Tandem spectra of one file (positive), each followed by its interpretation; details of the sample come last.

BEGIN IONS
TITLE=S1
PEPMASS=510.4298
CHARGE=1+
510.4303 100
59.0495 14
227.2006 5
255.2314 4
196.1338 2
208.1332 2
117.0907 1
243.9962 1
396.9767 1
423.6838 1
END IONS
The ion is best explained as C34H56NO2+. tR 8.8 min.
Fragment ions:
  59.0495 C3H7O+
  117.0907 C6H13O2+
  196.1338 C11H18NO2+
  208.1332 C12H18NO2+
  227.2006 C14H27O2+
  255.2314 C16H31O2+
  510.4303 C34H56NO2+ (precursor)

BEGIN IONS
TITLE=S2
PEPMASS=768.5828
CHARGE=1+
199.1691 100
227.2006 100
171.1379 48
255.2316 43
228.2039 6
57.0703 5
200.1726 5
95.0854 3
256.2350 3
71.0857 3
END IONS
Likely formula C40H78O12 ([M+NH4]+, ion C40H82NO12+). Likely class: Glycerolipids. tR 9.0 min.
Candidates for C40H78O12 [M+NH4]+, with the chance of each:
  CCCCCCCCCCCC(=O)OCCOCCOCCOCCOCCOCCOCCOCCOCCOC(=O)CCCCCCCCC, p=0.44
  CCCCCCCCCCCCCC(=O)OCCOCCOCCOCCOCCOCCOCCOCCOCCOC(=O)CCCCCCC (in silico), p=0.08
  other, p=0.48
Fragment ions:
  57.0703 C4H9+
  171.1379 C10H19O2+
  199.1691 C12H23O2+
  227.2006 C14H27O2+
  255.2316 C16H31O2+

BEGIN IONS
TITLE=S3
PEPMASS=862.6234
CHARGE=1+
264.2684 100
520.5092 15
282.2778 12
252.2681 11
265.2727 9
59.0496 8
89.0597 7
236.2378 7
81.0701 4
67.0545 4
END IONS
Likely formula C46H87NO13 ([M+H]+, ion C46H88NO13+). Likely class: Sphingolipids. tR 9.1 min.
Fragment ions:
  59.0496 C3H7O+
  81.0701 C6H9+
  236.2378 C16H30N+
  252.2681 C17H34N+
  264.2684 C18H34N+
  282.2778 C18H36NO+
  520.5092 C34H66NO2+

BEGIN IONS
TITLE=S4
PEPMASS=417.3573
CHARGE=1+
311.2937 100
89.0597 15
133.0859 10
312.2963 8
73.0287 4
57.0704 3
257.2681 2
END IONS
Likely formula C24H48O5 ([M+H]+, ion C24H49O5+). tR 8.7 min.
Candidates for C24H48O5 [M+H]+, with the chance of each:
  2-[2-(2-hydroxyethoxy)ethoxy]ethyl octadecanoate, CCCCCCCCCCCCCCCCCC(=O)OCCOCCOCCO, p=0.50
  2-[2-(2-hydroxyethoxy)ethoxy]ethyl 16-methylheptadecanoate, CC(C)CCCCCCCCCCCCCCC(=O)OCCOCCOCCO, p=0.19
  other, p=0.31
Fragment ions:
  311.2937 C20H39O2+ (C4H10O3 lost)

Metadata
Source: Homo sapiens
Instrument: Q Exactive
Study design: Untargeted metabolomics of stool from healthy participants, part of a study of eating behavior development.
Material: stool
Method: C18 RP-UHPLC, Q Exactive, positive mode
Clinical group: healthy
Extract: ethanol-water (9:1)
Data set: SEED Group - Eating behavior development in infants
Keywords: Metabolomics
Accession: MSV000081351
